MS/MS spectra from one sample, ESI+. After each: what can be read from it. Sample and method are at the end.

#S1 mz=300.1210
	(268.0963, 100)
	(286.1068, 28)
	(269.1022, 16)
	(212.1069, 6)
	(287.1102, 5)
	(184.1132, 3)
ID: Ion C17H18NO4+, likely [M+H]+ of C17H17NO4; structure open. (p = 1.00). RT 4.8 min.
Peaks: m/z 212.1069 C14H14NO+ loss of C3H4O3 | m/z 268.0963 C16H14NO3+ loss of CH4O | m/z 286.1068 C16H16NO4+ loss of CH2
Ranked candidates for C17H17NO4 [M+H]+: COC(=O)c1cc2cc3c4c(c2oc1=O)CCCN4CCC3 (in silico) 0.20 | not listed 0.80

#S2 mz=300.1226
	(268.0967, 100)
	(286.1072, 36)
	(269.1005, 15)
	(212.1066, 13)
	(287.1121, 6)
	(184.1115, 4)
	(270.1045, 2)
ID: Ion C17H18NO4+, likely [M+H]+ of C17H17NO4; structure open. Likely class: Coumarins and derivatives. (p = 1.00). RT 4.8 min.
Peaks: m/z 184.1115 C13H14N+ | m/z 212.1066 C14H14NO+ loss of C3H4O3 | m/z 268.0967 C16H14NO3+ loss of CH4O | m/z 286.1072 C16H16NO4+ loss of CH2
Ranked candidates for C17H17NO4 [M+H]+: COC(=O)c1cc2cc3c4c(c2oc1=O)CCCN4CCC3 (in silico) 0.20 | not listed 0.80

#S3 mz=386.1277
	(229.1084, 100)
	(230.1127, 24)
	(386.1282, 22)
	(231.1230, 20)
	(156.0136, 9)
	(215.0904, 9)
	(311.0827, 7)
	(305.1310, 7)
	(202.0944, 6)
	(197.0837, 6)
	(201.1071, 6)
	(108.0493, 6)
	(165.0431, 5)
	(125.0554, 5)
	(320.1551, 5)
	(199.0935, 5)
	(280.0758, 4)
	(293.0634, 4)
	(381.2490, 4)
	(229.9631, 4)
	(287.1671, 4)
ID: Ion C18H20N5O3S+, likely [M+H]+ of C18H19N5O3S; structure open. (p = 0.95). RT 5.0 min.
Peaks: m/z 202.0944 C6H12N5O3+ | m/z 215.0904 C14H15S+ | m/z 229.1084 C12H13N4O+ | m/z 386.1282 C18H20N5O3S+ (precursor)
Ranked candidates for C18H19N5O3S [M+H]+: COc1cc(NS(=O)(=O)c2ccc(N)cc2)nc(N(C)c2ccccc2)n1 (in silico) 0.10 | not listed 0.90

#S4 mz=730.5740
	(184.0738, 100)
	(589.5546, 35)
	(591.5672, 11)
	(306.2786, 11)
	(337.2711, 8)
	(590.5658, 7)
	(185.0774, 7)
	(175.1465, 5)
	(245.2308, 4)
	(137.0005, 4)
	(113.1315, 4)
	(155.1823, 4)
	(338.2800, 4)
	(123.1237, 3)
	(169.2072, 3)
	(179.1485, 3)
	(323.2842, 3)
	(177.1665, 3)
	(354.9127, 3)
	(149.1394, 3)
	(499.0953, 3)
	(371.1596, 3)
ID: The ion is C41H81NO7P+. Likely class: Glycerophospholipids. (p = 0.99). RT 6.1 min.
Peaks: m/z 137.0005 C3H6O4P+ | m/z 184.0738 C5H15NO4P+ | m/z 306.2786 C20H36NO+ | m/z 589.5546 C39H73O3+ | m/z 590.5658 C35H77NO3P+

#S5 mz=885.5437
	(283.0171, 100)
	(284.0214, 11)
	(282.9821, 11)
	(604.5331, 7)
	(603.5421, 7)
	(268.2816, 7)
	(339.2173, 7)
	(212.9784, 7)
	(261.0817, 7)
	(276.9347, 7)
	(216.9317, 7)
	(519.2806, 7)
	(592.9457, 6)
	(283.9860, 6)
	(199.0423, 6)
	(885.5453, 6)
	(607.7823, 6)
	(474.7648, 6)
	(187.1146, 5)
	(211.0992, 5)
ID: Ion C45H83NaO13P+, likely [M+Na]+ of C45H83O13P; structure open. Likely class: Glycerophospholipids. (p = 0.95). RT 6.3 min.
Peaks: m/z 212.9784 C2H7NaO8P+ | m/z 276.9347 C5H3NaO10P+ | m/z 282.9821 C5H9NaO10P+ | m/z 339.2173 C19H31O5+ | m/z 885.5453 C45H83NaO13P+ (precursor)

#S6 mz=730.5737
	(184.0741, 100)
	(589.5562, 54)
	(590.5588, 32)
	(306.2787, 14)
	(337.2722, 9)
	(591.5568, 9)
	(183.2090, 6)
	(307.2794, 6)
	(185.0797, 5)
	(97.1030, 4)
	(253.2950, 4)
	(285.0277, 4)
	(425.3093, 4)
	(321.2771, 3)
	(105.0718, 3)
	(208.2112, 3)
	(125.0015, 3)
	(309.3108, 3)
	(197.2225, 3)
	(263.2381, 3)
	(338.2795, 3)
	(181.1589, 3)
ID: The ion is C41H81NO7P+. Likely class: Glycerophospholipids. (p = 0.99). RT 6.4 min.
Peaks: m/z 184.0741 C5H15NO4P+ | m/z 306.2787 C20H36NO+ | m/z 589.5562 C39H73O3+

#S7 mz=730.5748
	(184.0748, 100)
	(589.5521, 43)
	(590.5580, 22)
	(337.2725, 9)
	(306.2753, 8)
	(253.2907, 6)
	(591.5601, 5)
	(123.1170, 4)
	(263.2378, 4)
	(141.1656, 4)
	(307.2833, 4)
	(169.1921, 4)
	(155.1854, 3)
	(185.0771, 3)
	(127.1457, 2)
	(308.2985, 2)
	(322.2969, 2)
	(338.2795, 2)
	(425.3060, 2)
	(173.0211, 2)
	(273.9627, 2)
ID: Formula only (level 4): ion C41H81NO7P+; adduct uncertain. RT 6.4 min.
Peaks: m/z 123.1170 C9H15+ | m/z 253.2907 C18H37+ | m/z 263.2378 C18H31O+ | m/z 337.2725 C21H37O3+

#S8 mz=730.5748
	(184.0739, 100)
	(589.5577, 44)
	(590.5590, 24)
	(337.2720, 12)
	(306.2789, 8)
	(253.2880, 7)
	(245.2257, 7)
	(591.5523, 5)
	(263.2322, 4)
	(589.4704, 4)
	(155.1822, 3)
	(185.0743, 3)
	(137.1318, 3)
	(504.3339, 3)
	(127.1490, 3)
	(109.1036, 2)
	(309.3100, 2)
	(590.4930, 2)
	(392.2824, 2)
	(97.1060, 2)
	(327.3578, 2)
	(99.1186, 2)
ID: The ion is C41H81NO7P+. (p = 0.99). RT 6.4 min.
Peaks: m/z 184.0739 C5H15NO4P+ | m/z 245.2257 C18H29+ | m/z 253.2880 C18H37+ | m/z 306.2789 C20H36NO+ | m/z 589.5577 C39H73O3+

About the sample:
MS platform: maXis
Study design: Fungus gardens of the ant Trachymyrmex septentrionalis colonized with the fungal strain JKS1884 were deconstructed into many sub-samples and extracted for metabolomics. The design maps chemistry across fungus garden pieces, with ants, blanks and standards as controls.
Run type: standard
Method: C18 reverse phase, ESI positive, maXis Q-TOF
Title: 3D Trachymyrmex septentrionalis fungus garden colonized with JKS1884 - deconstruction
